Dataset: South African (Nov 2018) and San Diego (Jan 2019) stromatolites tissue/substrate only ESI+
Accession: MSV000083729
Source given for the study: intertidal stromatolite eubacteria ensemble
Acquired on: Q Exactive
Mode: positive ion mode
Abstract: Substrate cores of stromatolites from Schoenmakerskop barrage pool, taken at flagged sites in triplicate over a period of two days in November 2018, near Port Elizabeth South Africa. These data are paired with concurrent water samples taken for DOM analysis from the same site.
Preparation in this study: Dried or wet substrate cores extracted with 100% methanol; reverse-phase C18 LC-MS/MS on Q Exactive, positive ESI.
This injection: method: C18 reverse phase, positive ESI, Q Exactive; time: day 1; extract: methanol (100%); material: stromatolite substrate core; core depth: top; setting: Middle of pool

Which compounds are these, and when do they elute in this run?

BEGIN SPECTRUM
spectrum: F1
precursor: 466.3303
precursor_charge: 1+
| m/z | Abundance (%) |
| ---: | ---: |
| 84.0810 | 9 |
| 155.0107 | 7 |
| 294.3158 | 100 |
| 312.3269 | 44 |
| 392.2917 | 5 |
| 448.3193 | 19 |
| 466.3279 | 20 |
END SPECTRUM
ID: C23H49NO6P+; most likely C23H48NO6P as [M+H]+. No structure assigned. Likely class: Glycerophospholipids. (p = 0.97). Retention time: 5.6 min.
Annotated peaks: 84.0810 = C5H10N+ | 155.0107 = C3H8O5P+ | 294.3158 = C20H40N+ (loss of C3H9O6P) | 312.3269 = C20H42NO+ (loss of C3H7O5P) | 392.2917 = C20H43NO4P+ (loss of C3H6O2) | 448.3193 = C23H47NO5P+ (loss of H2O) | 466.3279 = precursor

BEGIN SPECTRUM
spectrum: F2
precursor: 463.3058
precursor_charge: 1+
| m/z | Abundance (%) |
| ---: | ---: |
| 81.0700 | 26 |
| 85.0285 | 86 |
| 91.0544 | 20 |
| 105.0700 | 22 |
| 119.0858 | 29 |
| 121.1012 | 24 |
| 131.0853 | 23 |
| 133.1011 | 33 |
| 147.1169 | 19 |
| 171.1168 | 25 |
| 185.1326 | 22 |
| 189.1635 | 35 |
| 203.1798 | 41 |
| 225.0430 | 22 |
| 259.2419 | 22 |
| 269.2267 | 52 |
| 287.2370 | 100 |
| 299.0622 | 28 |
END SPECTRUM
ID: C27H43O6+; most likely C27H42O6 as [M+H]+. No structure assigned. Likely class: Glycerolipids. (p = 0.93). Retention time: 6.4 min.
Annotated peaks: 81.0700 = C6H9+ | 85.0285 = C4H5O2+ | 91.0544 = C7H7+ | 105.0700 = C8H9+ | 119.0858 = C9H11+ | 121.1012 = C9H13+ | 131.0853 = C10H11+ | 133.1011 = C10H13+ | 147.1169 = C11H15+ | 171.1168 = C13H15+ | 185.1326 = C14H17+ | 189.1635 = C14H21+ | 203.1798 = C15H23+ | 259.2419 = C19H31+ | 269.2267 = C20H29+ (loss of C7H14O6) | 287.2370 = C20H31O+ (loss of C7H12O5)
Candidates for C27H42O6 [M+H]+, with the chance of each: C=C(COCC(O)COC(=O)CCCC=CCC=CCC=CCC=CCCCCC)C(=O)O (31%) | other (69%)

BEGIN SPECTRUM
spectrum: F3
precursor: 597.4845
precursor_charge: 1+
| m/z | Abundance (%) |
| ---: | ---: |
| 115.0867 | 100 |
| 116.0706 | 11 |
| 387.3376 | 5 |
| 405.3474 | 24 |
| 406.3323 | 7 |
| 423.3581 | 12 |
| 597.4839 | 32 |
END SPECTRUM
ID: C34H65N2O6+; most likely C34H64N2O6 as [M+H]+. No structure assigned. Likely class: Carboxylic acids and derivatives. (p = 0.96). Retention time: 5.6 min.
Annotated peaks: 115.0867 = C5H11N2O+ | 116.0706 = C5H10NO2+ | 405.3474 = C25H45N2O2+ (loss of C9H20O4) | 406.3323 = C25H44NO3+ (loss of C9H21NO3) | 423.3581 = C25H47N2O3+ (loss of C9H18O3) | 597.4839 = precursor

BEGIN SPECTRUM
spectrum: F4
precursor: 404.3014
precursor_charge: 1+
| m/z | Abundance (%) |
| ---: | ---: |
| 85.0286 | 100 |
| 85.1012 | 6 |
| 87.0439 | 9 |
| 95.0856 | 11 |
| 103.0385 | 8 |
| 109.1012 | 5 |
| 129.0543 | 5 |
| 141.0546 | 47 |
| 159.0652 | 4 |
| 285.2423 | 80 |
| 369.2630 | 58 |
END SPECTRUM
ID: Ion formula probably C21H42NO6+. This ion alone may not settle the call. (p = 0.87). Retention time: 6.2 min.
Annotated peaks: 85.0286 = C4H5O2+ | 85.1012 = C6H13+ | 87.0439 = C4H7O2+ | 95.0856 = C7H11+ | 103.0385 = C4H7O3+ | 109.1012 = C8H13+ | 129.0543 = C6H9O3+ | 141.0546 = C7H9O3+ | 159.0652 = C7H11O4+ | 285.2423 = C17H33O3+ (loss of C4H9NO3) | 369.2630 = C21H37O5+ (loss of H2O + NH3)

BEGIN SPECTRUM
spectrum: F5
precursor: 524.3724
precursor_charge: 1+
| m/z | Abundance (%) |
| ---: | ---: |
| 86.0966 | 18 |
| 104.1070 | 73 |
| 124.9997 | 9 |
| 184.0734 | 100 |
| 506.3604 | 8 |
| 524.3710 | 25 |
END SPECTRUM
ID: [M+H]+ of LPC 18:0, C26H54NO7P (rule-based lipid annotation). Branching and the place of the chain on the backbone are not determined. Retention time: 5.5 min.
Annotated peaks: 86.0966 = C5H12N+ | 104.1070 = C5H14NO+ | 124.9997 = C2H6O4P+ | 184.0734 = C5H15NO4P+ | 506.3604 = C26H53NO6P+ (loss of H2O) | 524.3710 = precursor

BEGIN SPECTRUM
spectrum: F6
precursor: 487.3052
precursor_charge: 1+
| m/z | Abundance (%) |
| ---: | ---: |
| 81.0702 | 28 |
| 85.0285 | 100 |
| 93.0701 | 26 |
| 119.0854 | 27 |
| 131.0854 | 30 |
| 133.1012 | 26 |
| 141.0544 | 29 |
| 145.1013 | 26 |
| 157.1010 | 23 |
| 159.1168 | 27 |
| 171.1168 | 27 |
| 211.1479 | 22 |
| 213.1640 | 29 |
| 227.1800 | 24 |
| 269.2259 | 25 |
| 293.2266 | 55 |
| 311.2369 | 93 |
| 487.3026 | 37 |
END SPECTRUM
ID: Composition C29H43O6+; not identified further. (p = 0.99). Retention time: 6.3 min.
Annotated peaks: 81.0702 = C6H9+ | 85.0285 = C4H5O2+ | 93.0701 = C7H9+ | 119.0854 = C9H11+ | 131.0854 = C10H11+ | 133.1012 = C10H13+ | 141.0544 = C7H9O3+ | 145.1013 = C11H13+ | 157.1010 = C12H13+ | 159.1168 = C12H15+ | 171.1168 = C13H15+ | 211.1479 = C16H19+ | 213.1640 = C16H21+ | 227.1800 = C17H23+ | 269.2259 = C20H29+ | 293.2266 = C22H29+ (loss of C7H14O6) | 311.2369 = C22H31O+ (loss of C7H12O5) | 487.3026 = precursor

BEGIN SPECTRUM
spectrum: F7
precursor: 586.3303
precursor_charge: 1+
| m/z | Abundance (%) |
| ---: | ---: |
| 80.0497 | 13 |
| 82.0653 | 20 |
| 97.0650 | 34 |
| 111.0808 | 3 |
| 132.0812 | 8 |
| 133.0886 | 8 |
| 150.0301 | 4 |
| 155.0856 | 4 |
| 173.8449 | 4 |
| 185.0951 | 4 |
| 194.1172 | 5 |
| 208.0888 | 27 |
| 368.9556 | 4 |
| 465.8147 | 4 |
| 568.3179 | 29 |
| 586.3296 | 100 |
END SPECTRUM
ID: C33H41FN7O2+ fits the precursor and fragments; [M+H]+ of C33H40FN7O2. Structure not assigned. Retention time: 5.8 min.
Annotated peaks: 82.0653 = C5H8N+ | 97.0650 = C6H9O+ | 111.0808 = C7H11O+ | 150.0301 = C6H4N3O2+ | 155.0856 = C12H11+ | 185.0951 = C6H10FN6+ | 194.1172 = C11H16NO2+ | 208.0888 = C10H11FN3O+ | 568.3179 = C33H39FN7O+ (loss of H2O) | 586.3296 = precursor

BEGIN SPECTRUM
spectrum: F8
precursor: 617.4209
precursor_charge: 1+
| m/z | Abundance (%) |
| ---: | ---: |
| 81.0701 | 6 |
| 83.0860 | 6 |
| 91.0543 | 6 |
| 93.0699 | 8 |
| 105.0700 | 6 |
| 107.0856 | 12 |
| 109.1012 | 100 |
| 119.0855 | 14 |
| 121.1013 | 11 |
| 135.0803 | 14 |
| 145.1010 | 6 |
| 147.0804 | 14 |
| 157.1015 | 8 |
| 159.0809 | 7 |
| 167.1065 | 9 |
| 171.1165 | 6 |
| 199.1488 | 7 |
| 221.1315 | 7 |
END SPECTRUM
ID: C40H57O5+; most likely C40H56O5 as [M+H]+. No structure assigned. Likely class: Prenol lipids. (p = 0.93). Retention time: 5.5 min.
Annotated peaks: 81.0701 = C6H9+ | 83.0860 = C6H11+ | 91.0543 = C7H7+ | 93.0699 = C7H9+ | 105.0700 = C8H9+ | 107.0856 = C8H11+ | 109.1012 = C8H13+ | 119.0855 = C9H11+ | 121.1013 = C9H13+ | 135.0803 = C9H11O+ | 145.1010 = C11H13+ | 147.0804 = C10H11O+ | 157.1015 = C12H13+ | 159.0809 = C11H11O+ | 167.1065 = C10H15O2+ | 171.1165 = C13H15+ | 199.1488 = C15H19+
Candidates for C40H56O5 [M+H]+, with the chance of each: Fucoxanthinol, CC(C=C=C1C(C)(C)CC(O)CC1(C)O)=CC=CC(C)=CC=CC=C(C)C=CC=C(C)C(=O)CC12OC1(C)CC(O)CC2(C)C (44%) | Allenicmytiloxanthin, CC(C=C=C1C(C)(C)CC(O)CC1(C)O)=CC=CC(C)=CC=CC=C(C)C=CC=C(C)C(O)=CC(=O)C1(C)CC(O)CC1(C)C (5%) | CC(C=CC=C(C)C=CC12OC1(C)CC(O)CC2(C)C)=CC=CC=C(C)C=CC=C(C=C=C1C(C)(C)CC(O)CC1(C)O)CO (5%) | other (46%)

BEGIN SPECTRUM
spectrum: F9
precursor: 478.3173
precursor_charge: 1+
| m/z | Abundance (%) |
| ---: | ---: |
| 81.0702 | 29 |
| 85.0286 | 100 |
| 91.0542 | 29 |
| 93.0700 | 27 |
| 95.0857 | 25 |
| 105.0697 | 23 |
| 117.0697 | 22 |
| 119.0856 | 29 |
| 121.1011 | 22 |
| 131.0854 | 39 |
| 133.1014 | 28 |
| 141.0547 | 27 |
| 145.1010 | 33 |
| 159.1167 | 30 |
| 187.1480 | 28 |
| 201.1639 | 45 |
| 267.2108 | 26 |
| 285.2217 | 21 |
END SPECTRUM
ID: C27H44NO6+; most likely C27H40O6 as [M+NH4]+. No structure assigned. Likely class: Glycerolipids. (p = 0.99). Retention time: 5.9 min.
Annotated peaks: 81.0702 = C6H9+ | 85.0286 = C4H5O2+ | 91.0542 = C7H7+ | 93.0700 = C7H9+ | 95.0857 = C7H11+ | 105.0697 = C8H9+ | 117.0697 = C9H9+ | 119.0856 = C9H11+ | 121.1011 = C9H13+ | 131.0854 = C10H11+ | 133.1014 = C10H13+ | 141.0547 = C7H9O3+ | 145.1010 = C11H13+ | 159.1167 = C12H15+ | 187.1480 = C14H19+ | 201.1639 = C15H21+ | 267.2108 = C20H27+ | 285.2217 = C20H29O+ (loss of C7H15NO5)

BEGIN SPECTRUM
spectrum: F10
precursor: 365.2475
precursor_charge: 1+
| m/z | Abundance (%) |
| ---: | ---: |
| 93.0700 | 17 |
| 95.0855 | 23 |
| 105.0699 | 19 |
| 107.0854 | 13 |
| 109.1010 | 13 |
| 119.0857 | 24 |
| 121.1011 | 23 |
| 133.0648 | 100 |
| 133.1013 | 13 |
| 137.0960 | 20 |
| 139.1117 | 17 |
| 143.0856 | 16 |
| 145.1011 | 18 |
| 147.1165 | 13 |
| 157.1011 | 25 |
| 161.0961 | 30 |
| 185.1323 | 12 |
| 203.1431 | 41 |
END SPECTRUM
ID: C25H33O2+; most likely C25H32O2 as [M+H]+. No structure assigned. Likely class: Prenol lipids. (p = 0.99). Retention time: 6.5 min.
Annotated peaks: 93.0700 = C7H9+ | 95.0855 = C7H11+ | 105.0699 = C8H9+ | 107.0854 = C8H11+ | 109.1010 = C8H13+ | 119.0857 = C9H11+ | 121.1011 = C9H13+ | 133.0648 = C9H9O+ | 133.1013 = C10H13+ | 137.0960 = C9H13O+ | 139.1117 = C9H15O+ | 143.0856 = C11H11+ | 145.1011 = C11H13+ | 147.1165 = C11H15+ | 157.1011 = C12H13+ | 161.0961 = C11H13O+ | 185.1323 = C14H17+ (loss of C11H16O2) | 203.1431 = C14H19O+ (loss of C11H14O)
Candidates for C25H32O2 [M+H]+, with the chance of each: CC(C=O)=CC=CC=C(C)C=CC=C(C)C=CC1=C(C)C(=O)CCC1(C)C (in silico) (9%) | CC(C=CC1=C(O)CCCC1(C)C)=CC=CC(C)=Cc1ccc(O)c(C)c1 (4%) | other (87%)

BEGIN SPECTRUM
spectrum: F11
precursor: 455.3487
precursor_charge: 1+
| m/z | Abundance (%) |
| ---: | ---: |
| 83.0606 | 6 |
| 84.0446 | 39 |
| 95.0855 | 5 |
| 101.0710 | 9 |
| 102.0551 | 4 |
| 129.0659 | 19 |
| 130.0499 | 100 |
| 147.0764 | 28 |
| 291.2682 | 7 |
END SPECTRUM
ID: C25H47N2O5+; most likely C25H46N2O5 as [M+H]+. No structure assigned. Likely class: Carboxylic acids and derivatives. (p = 0.92). Retention time: 5.5 min.
Annotated peaks: 83.0606 = C4H7N2+ | 84.0446 = C4H6NO+ | 95.0855 = C7H11+ | 101.0710 = C4H9N2O+ | 102.0551 = C4H8NO2+ | 129.0659 = C5H9N2O2+ | 130.0499 = C5H8NO3+ | 147.0764 = C5H11N2O3+ | 291.2682 = C20H35O+ (loss of C5H12N2O4)

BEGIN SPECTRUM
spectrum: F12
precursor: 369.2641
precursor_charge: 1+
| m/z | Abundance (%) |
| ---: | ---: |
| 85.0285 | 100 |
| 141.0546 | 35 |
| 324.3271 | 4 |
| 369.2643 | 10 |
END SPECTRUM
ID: Composition C21H37O5+; not identified further. This ion alone may not settle the call. (p = 0.95). Retention time: 6.0 min.
Annotated peaks: 85.0285 = C4H5O2+ | 141.0546 = C7H9O3+ | 369.2643 = precursor

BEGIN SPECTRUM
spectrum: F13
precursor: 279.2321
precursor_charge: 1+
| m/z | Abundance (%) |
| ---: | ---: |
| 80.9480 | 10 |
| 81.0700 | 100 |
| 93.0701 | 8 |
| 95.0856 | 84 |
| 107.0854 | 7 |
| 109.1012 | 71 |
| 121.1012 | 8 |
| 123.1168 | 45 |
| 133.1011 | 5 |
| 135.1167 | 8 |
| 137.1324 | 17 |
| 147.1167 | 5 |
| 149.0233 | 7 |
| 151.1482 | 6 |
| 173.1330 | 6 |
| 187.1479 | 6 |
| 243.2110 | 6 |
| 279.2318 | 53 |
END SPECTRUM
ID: Tentative: FA 18:3 (C18H30O2, [M+H]+). (fatty acid). Retention time: 6.4 min.
Annotated peaks: 81.0700 = C6H9+ (loss of C12H22O2) | 93.0701 = C7H9+ (loss of C11H22O2) | 95.0856 = C7H11+ (loss of C11H20O2) | 107.0854 = C8H11+ (loss of C10H20O2) | 109.1012 = C8H13+ (loss of C10H18O2) | 121.1012 = C9H13+ (loss of C9H18O2) | 123.1168 = C9H15+ (loss of C9H16O2) | 133.1011 = C10H13+ (loss of C8H18O2) | 135.1167 = C10H15+ (loss of C8H16O2) | 137.1324 = C10H17+ (loss of C8H14O2) | 147.1167 = C11H15+ (loss of C7H16O2) | 151.1482 = C11H19+ (loss of C7H12O2) | 243.2110 = C18H27+ (loss of 2 H2O) | 279.2318 = precursor

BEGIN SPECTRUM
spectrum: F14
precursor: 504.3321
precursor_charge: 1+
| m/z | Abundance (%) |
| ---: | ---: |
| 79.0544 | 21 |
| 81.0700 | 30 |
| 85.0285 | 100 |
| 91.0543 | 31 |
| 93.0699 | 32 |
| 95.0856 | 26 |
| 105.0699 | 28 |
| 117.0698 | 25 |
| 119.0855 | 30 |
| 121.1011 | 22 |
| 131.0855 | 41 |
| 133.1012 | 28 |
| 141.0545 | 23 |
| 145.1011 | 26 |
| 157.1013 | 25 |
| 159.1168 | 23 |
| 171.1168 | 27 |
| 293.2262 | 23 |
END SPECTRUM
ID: Composition C29H46NO6+; not identified further. (p = 0.93). Retention time: 6.5 min.
Annotated peaks: 79.0544 = C6H7+ | 81.0700 = C6H9+ | 85.0285 = C4H5O2+ | 91.0543 = C7H7+ | 93.0699 = C7H9+ | 95.0856 = C7H11+ | 105.0699 = C8H9+ | 117.0698 = C9H9+ | 119.0855 = C9H11+ | 121.1011 = C9H13+ | 131.0855 = C10H11+ | 133.1012 = C10H13+ | 141.0545 = C7H9O3+ | 145.1011 = C11H13+ | 157.1013 = C12H13+ | 159.1168 = C12H15+ | 171.1168 = C13H15+ | 293.2262 = C22H29+

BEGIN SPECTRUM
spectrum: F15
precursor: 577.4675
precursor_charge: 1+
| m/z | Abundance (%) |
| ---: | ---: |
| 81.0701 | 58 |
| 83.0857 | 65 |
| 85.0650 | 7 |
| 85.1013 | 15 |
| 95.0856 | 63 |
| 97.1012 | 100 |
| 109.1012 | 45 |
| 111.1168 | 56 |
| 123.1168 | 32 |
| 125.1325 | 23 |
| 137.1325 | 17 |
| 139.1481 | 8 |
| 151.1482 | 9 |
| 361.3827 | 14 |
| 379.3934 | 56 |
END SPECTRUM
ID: C32H64O8, [M+H]+: CC(O)CCCCCCCCCCCCCCCCCCCCCC(O)CCOC1OC(CO)C(O)C(O)C1O or an isomer (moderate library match). The spectrum does not place double bonds or branches. (Fatty Acyls). Retention time: 6.1 min.
Annotated peaks: 95.0856 = C7H11+ | 97.1012 = C7H13+ | 109.1012 = C8H13+ | 111.1168 = C8H15+ | 123.1168 = C9H15+ | 125.1325 = C9H17+ | 137.1325 = C10H17+ | 139.1481 = C10H19+ | 151.1482 = C11H19+ | 379.3934 = C26H51O+ (loss of C6H14O7)

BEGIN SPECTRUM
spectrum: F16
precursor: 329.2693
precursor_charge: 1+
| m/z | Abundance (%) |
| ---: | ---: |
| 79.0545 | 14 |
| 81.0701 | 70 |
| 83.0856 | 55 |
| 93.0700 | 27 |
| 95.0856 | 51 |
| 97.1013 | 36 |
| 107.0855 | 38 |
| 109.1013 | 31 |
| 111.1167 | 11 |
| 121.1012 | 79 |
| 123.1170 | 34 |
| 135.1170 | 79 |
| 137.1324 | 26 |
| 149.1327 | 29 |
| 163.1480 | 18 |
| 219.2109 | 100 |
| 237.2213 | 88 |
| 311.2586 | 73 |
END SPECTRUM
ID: C19H37O4+; most likely C19H36O4 as [M+H]+. No structure assigned. Likely class: Glycerolipids. (p = 0.99). Retention time: 5.8 min.
Annotated peaks: 79.0545 = C6H7+ | 81.0701 = C6H9+ | 83.0856 = C6H11+ | 93.0700 = C7H9+ | 95.0856 = C7H11+ | 97.1013 = C7H13+ | 107.0855 = C8H11+ | 109.1013 = C8H13+ | 111.1167 = C8H15+ | 121.1012 = C9H13+ | 123.1170 = C9H15+ | 135.1170 = C10H15+ (loss of C9H22O4) | 137.1324 = C10H17+ (loss of C9H20O4) | 149.1327 = C11H17+ (loss of C8H20O4) | 163.1480 = C12H19+ (loss of C7H18O4) | 219.2109 = C16H27+ (loss of C3H10O4) | 237.2213 = C16H29O+ (loss of C3H8O3) | 311.2586 = C19H35O3+ (loss of H2O)

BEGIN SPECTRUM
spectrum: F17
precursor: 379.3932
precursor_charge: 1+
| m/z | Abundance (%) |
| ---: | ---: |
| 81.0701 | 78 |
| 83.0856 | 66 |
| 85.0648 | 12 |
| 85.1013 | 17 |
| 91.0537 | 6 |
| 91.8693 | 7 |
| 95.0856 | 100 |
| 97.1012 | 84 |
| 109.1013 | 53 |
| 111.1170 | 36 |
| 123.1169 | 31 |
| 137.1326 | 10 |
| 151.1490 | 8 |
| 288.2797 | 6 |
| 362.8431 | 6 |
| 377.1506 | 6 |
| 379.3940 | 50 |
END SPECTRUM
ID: Composition C26H51O+; not identified further. (p = 0.98). Retention time: 6.1 min.
Annotated peaks: 81.0701 = C6H9+ | 83.0856 = C6H11+ | 85.0648 = C5H9O+ | 85.1013 = C6H13+ | 95.0856 = C7H11+ | 97.1012 = C7H13+ | 109.1013 = C8H13+ | 111.1170 = C8H15+ | 123.1169 = C9H15+ | 137.1326 = C10H17+ | 151.1490 = C11H19+ | 379.3940 = precursor

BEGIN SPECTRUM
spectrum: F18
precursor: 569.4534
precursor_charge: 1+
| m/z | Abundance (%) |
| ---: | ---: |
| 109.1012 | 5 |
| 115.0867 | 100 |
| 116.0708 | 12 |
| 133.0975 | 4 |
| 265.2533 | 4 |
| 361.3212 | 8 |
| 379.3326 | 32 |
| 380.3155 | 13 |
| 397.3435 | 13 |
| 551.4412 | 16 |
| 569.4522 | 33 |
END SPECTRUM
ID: C32H61N2O6+; most likely C32H60N2O6 as [M+H]+. No structure assigned. Likely class: Carboxylic acids and derivatives. (p = 0.95). Retention time: 5.8 min.
Annotated peaks: 109.1012 = C8H13+ | 115.0867 = C5H11N2O+ | 116.0708 = C5H10NO2+ | 133.0975 = C5H13N2O2+ | 265.2533 = C18H33O+ | 361.3212 = C23H41N2O+ | 379.3326 = C23H43N2O2+ (loss of C9H18O4) | 380.3155 = C23H42NO3+ (loss of C9H19NO3) | 397.3435 = C23H45N2O3+ (loss of C9H16O3) | 551.4412 = C32H59N2O5+ (loss of H2O) | 569.4522 = precursor
